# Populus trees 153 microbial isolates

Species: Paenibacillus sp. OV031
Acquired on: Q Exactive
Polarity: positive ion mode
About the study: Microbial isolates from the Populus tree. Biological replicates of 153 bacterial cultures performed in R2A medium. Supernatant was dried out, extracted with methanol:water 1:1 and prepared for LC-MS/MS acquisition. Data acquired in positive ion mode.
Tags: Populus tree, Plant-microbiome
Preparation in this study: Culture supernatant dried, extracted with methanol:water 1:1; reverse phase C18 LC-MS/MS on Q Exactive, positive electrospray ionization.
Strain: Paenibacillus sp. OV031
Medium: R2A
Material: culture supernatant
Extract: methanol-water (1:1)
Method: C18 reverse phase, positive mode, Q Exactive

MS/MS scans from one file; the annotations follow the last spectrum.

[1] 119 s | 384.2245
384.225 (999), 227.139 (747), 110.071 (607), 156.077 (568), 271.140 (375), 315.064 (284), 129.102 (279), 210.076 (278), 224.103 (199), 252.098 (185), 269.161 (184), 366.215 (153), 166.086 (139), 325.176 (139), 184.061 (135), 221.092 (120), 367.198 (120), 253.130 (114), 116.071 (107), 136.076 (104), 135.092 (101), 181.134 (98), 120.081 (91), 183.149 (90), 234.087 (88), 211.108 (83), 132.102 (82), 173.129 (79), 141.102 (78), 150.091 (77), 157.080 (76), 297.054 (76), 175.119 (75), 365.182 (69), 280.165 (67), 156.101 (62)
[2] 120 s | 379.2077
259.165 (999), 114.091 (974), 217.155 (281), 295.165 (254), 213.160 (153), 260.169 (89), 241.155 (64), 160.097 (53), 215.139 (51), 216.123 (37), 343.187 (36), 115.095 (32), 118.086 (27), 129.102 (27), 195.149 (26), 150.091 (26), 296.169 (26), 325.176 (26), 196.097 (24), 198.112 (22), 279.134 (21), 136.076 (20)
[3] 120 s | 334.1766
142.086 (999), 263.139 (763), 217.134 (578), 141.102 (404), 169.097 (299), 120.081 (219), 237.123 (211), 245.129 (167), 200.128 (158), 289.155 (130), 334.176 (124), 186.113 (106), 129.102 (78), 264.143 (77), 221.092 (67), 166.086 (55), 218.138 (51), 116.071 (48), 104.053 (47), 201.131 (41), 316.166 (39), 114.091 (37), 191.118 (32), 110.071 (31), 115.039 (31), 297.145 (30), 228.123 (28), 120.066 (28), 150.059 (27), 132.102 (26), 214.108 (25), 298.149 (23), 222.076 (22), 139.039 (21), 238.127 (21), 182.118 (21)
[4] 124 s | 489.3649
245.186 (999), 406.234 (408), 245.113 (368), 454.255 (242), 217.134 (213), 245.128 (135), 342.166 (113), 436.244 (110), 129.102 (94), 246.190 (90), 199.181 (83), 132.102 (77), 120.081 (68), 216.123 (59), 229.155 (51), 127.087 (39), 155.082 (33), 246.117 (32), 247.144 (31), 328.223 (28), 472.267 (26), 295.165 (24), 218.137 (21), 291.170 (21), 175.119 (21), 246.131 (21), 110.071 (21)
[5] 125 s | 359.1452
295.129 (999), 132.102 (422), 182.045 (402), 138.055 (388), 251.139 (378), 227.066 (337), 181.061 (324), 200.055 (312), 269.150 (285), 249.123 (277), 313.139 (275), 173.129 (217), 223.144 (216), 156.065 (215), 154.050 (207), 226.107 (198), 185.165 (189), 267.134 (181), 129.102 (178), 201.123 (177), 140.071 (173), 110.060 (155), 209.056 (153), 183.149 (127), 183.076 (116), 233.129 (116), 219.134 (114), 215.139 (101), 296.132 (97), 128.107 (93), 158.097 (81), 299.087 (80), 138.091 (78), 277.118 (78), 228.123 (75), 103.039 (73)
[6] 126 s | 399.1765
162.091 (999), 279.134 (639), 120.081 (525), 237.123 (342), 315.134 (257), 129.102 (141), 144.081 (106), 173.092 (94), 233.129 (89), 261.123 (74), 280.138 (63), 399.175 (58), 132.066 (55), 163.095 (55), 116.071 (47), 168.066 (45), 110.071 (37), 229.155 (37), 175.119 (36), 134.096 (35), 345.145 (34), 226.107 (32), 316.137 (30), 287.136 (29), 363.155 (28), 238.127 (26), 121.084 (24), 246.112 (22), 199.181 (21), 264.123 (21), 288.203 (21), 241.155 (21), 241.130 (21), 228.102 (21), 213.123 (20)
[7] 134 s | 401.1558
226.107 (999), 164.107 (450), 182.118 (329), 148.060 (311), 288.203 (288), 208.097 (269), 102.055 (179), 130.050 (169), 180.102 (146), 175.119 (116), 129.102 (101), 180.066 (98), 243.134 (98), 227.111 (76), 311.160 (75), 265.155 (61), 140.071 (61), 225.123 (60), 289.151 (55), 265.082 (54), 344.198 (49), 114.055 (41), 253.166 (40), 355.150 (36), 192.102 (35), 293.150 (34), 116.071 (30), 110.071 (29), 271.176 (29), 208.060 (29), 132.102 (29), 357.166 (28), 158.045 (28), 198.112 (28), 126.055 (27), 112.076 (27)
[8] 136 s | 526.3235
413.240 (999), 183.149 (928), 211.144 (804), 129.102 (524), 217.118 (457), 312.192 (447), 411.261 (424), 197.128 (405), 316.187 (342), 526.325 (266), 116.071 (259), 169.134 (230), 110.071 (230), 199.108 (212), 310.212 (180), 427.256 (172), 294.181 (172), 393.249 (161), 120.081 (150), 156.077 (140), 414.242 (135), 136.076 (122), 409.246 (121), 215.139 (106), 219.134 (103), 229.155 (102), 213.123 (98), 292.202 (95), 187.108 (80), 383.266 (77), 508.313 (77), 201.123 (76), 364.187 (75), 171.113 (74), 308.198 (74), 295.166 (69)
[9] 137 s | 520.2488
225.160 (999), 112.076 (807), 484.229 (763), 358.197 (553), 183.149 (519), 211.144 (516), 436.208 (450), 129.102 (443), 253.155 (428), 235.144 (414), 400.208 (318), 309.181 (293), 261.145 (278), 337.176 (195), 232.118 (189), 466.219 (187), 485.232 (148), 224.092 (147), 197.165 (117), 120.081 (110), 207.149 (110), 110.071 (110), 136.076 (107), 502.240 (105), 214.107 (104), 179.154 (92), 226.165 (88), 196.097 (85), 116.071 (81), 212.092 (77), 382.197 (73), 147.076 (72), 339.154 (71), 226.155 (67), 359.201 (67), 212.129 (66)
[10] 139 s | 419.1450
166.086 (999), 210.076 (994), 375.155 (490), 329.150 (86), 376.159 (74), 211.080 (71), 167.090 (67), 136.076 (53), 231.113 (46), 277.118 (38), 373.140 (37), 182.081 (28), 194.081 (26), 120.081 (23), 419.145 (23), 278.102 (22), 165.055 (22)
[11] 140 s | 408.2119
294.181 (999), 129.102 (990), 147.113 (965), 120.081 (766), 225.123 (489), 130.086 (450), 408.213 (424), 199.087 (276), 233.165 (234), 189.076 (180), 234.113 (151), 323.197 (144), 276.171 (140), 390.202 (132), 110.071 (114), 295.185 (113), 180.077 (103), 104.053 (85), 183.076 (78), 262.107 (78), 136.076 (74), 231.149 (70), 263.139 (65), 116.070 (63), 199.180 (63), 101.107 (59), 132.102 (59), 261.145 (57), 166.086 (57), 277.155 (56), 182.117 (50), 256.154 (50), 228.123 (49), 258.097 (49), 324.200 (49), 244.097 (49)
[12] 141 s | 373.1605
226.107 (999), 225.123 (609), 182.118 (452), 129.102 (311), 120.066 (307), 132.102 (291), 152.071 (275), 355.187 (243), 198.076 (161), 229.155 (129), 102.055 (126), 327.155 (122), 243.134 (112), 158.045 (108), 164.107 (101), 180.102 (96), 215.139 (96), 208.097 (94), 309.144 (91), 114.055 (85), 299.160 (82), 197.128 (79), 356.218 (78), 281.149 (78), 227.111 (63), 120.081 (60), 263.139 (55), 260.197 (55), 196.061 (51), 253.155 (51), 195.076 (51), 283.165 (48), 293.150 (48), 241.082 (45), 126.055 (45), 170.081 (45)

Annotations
1 (384.2245): Composition C17H30N5O5+; not identified further.
Peak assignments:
  110.071 C5H8N3+
  116.071 C5H10NO2+
  132.102 C6H14NO2+
  135.092 C8H11N2+
  136.076 C8H10NO+
  141.102 C7H13N2O+
  150.091 C9H12NO+
  156.077 C6H10N3O2+
  166.086 C9H12NO2+
  173.129 C8H17N2O2+
  175.119 C6H15N4O2+
  181.134 C10H17N2O+
  183.149 C10H19N2O+
  184.061 C8H10NO4+
  210.076 C10H12NO4+
  211.108 C10H15N2O3+
  221.092 C11H13N2O3+
  224.103 C10H14N3O3+
  227.139 C11H19N2O3+
  252.098 C11H14N3O4+
  253.130 C11H17N4O3+
  269.161 C12H21N4O3+
  271.140 C11H19N4O4+
  280.165 C14H22N3O3+
  325.176 C16H25N2O5+
  366.215 C17H28N5O4+
  367.198 C17H27N4O5+
  384.225 precursor
2 (379.2077): Tentative composition C16H31N2O8+. Confidence 0.77.
Peak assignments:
  114.091 C6H12NO+
  160.097 C7H14NO3+
  213.160 C11H21N2O2+
  215.139 C10H19N2O3+
  217.155 C10H21N2O3+
  241.155 C12H21N2O3+
  259.165 C12H23N2O4+
  295.165 C15H23N2O4+
3 (334.1766): C17H24N3O4+; most likely C17H23N3O4 as [M+H]+. No structure assigned.
Peak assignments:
  116.071 C5H10NO2+
  141.102 C7H13N2O+
  142.086 C7H12NO2+
  166.086 C9H12NO2+
  169.097 C8H13N2O2+
  186.113 C9H16NO3+
  200.128 C10H18NO3+
  217.134 C13H17N2O+
  221.092 C11H13N2O3+
  237.123 C12H17N2O3+
  245.129 C14H17N2O2+
  263.139 C14H19N2O3+
  289.155 C16H21N2O3+
  334.176 precursor
4 (489.3649): Composition C24H49N4O6+; not identified further. Likely class: Carboxylic acids and derivatives. Confidence 0.99.
Peak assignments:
  132.102 C6H14NO2+
  199.181 C11H23N2O+
  216.123 C10H18NO4+
  217.134 C13H17N2O+
  229.155 C11H21N2O3+
  245.113 C10H17N2O5+
  245.128 C14H17N2O2+
  245.186 C12H25N2O3+
5 (359.1452): Tentative composition C15H23N2O8+.
Peak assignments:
  103.039 C4H7O3+
  110.060 C6H8NO+
  128.107 C7H14NO+
  132.102 C6H14NO2+
  138.055 C7H8NO2+
  138.091 C8H12NO+
  140.071 C7H10NO2+
  154.050 C7H8NO3+
  156.065 C7H10NO3+
  158.097 C11H12N+
  173.129 C8H17N2O2+
  181.061 C8H9N2O3+
  182.045 C8H8NO4+
  183.076 C8H11N2O3+
  183.149 C10H19N2O+
  200.055 C8H10NO5+
  201.123 C9H17N2O3+
  209.056 C9H9N2O4+
  215.139 C10H19N2O3+
  219.134 C9H19N2O4+
  223.144 C12H19N2O2+
  226.107 C11H16NO4+
  227.066 C9H11N2O5+
  228.123 C11H18NO4+
  233.129 C13H17N2O2+
  249.123 C13H17N2O3+
  251.139 C13H19N2O3+
  267.134 C13H19N2O4+
  269.150 C13H21N2O4+
  277.118 C14H17N2O4+
  295.129 C14H19N2O5+
  299.087 C12H15N2O7+
  313.139 C14H21N2O6+
6 (399.1765): C18H27N2O8+; most likely C18H26N2O8 as [M+H]+. No structure assigned.
Peak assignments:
  116.071 C5H10NO2+
  132.066 C5H10NO3+
  144.081 C10H10N+
  162.091 C10H12NO+
  168.066 C8H10NO3+
  173.092 C7H13N2O3+
  233.129 C13H17N2O2+
  237.123 C12H17N2O3+
  261.123 C14H17N2O3+
  279.134 C14H19N2O4+
  315.134 C17H19N2O4+
  399.175 precursor
7 (401.1558): C17H25N2O9+; most likely C17H24N2O9 as [M+H]+. No structure assigned. Confidence 0.84.
Peak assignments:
  102.055 C4H8NO2+
  114.055 C5H8NO2+
  130.050 C5H8NO3+
  140.071 C7H10NO2+
  148.060 C5H10NO4+
  164.107 C10H14NO+
  180.066 C9H10NO3+
  180.102 C10H14NO2+
  182.118 C10H16NO2+
  208.097 C11H14NO3+
  225.123 C11H17N2O3+
  226.107 C11H16NO4+
  243.134 C11H19N2O4+
  265.082 C12H13N2O5+
  265.155 C14H21N2O3+
  311.160 C15H23N2O5+
8 (526.3235): C25H44N5O7+; most likely C25H43N5O7 as [M+H]+. No structure assigned. Likely class: Polypeptides.
Peak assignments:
  110.071 C5H8N3+
  116.071 C5H10NO2+
  136.076 C8H10NO+
  156.077 C6H10N3O2+
  169.134 C9H17N2O+
  171.113 C8H15N2O2+
  183.149 C10H19N2O+
  187.108 C8H15N2O3+
  197.128 C10H17N2O2+
  199.108 C9H15N2O3+
  201.123 C9H17N2O3+
  211.144 C11H19N2O2+
  213.123 C10H17N2O3+
  215.139 C10H19N2O3+
  217.118 C9H17N2O4+
  219.134 C9H19N2O4+
  229.155 C11H21N2O3+
  292.202 C16H26N3O2+
  294.181 C15H24N3O3+
  295.166 C15H23N2O4+
  308.198 C16H26N3O3+
  310.212 C16H28N3O3+
  312.192 C15H26N3O4+
  316.187 C14H26N3O5+
  364.187 C18H26N3O5+
  383.266 C19H35N4O4+
  393.249 C20H33N4O4+
  409.246 C20H33N4O5+
  411.261 C20H35N4O5+
  413.240 C19H33N4O6+
  427.256 C20H35N4O6+
  508.313 C25H42N5O6+
  526.325 precursor
9 (520.2488): C22H38N3O11+; most likely C22H37N3O11 as [M+H]+. No structure assigned.
Peak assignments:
  110.071 C5H8N3+
  112.076 C6H10NO+
  116.071 C5H10NO2+
  136.076 C8H10NO+
  147.076 C5H11N2O3+
  179.154 C11H19N2+
  183.149 C10H19N2O+
  196.097 C10H14NO3+
  197.165 C11H21N2O+
  207.149 C12H19N2O+
  211.144 C11H19N2O2+
  212.092 C10H14NO4+
  212.129 C11H18NO3+
  214.107 C10H16NO4+
  224.092 C11H14NO4+
  225.160 C12H21N2O2+
  226.155 C11H20N3O2+
  232.118 C10H18NO5+
  235.144 C13H19N2O2+
  253.155 C13H21N2O3+
  261.145 C11H21N2O5+
  309.181 C16H25N2O4+
  337.176 C17H25N2O5+
  339.154 C16H23N2O6+
  358.197 C16H28N3O6+
  382.197 C18H28N3O6+
  400.208 C18H30N3O7+
  436.208 C21H30N3O7+
  466.219 C22H32N3O8+
  484.229 C22H34N3O9+
  502.240 C22H36N3O10+
10 (419.1450): Tentative composition C20H23N2O8+. Confidence 0.55.
Peak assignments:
  136.076 C8H10NO+
  166.086 C9H12NO2+
  210.076 C10H12NO4+
  231.113 C13H15N2O2+
  329.150 C18H21N2O4+
  375.155 C19H23N2O6+
  419.145 precursor
11 (408.2119): C20H30N3O6+; most likely C20H29N3O6 as [M+H]+. No structure assigned.
Peak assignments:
  101.107 C5H13N2+
  110.071 C5H8N3+
  116.070 C5H10NO2+
  130.086 C6H12NO2+
  132.102 C6H14NO2+
  136.076 C8H10NO+
  147.113 C6H15N2O2+
  166.086 C9H12NO2+
  180.077 C8H10N3O2+
  182.117 C10H16NO2+
  183.076 C8H11N2O3+
  189.076 C8H13O5+
  199.087 C12H11N2O+
  199.180 C11H23N2O+
  225.123 C11H17N2O3+
  228.123 C11H18NO4+
  231.149 C14H19N2O+
  233.165 C14H21N2O+
  234.113 C13H16NO3+
  244.097 C14H14NO3+
  256.154 C13H22NO4+
  258.097 C11H16NO6+
  261.145 C11H21N2O5+
  262.107 C14H16NO4+
  263.139 C14H19N2O3+
  276.171 C15H22N3O2+
  277.155 C15H21N2O3+
  294.181 C15H24N3O3+
  323.197 C17H27N2O4+
  390.202 C20H28N3O5+
  408.213 precursor
12 (373.1605): C16H25N2O8+; most likely C16H24N2O8 as [M+H]+. No structure assigned.
Peak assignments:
  102.055 C4H8NO2+
  114.055 C5H8NO2+
  126.055 C6H8NO2+
  132.102 C6H14NO2+
  152.071 C8H10NO2+
  158.045 C6H8NO4+
  164.107 C10H14NO+
  170.081 C8H12NO3+
  180.102 C10H14NO2+
  182.118 C10H16NO2+
  195.076 C9H11N2O3+
  196.061 C9H10NO4+
  197.128 C10H17N2O2+
  198.076 C9H12NO4+
  208.097 C11H14NO3+
  215.139 C10H19N2O3+
  225.123 C11H17N2O3+
  226.107 C11H16NO4+
  229.155 C11H21N2O3+
  241.082 C10H13N2O5+
  243.134 C11H19N2O4+
  253.155 C13H21N2O3+
  263.139 C14H19N2O3+
  281.149 C14H21N2O4+
  283.165 C14H23N2O4+
  293.150 C15H21N2O4+
  299.160 C14H23N2O5+
  309.144 C15H21N2O5+
  327.155 C15H23N2O6+
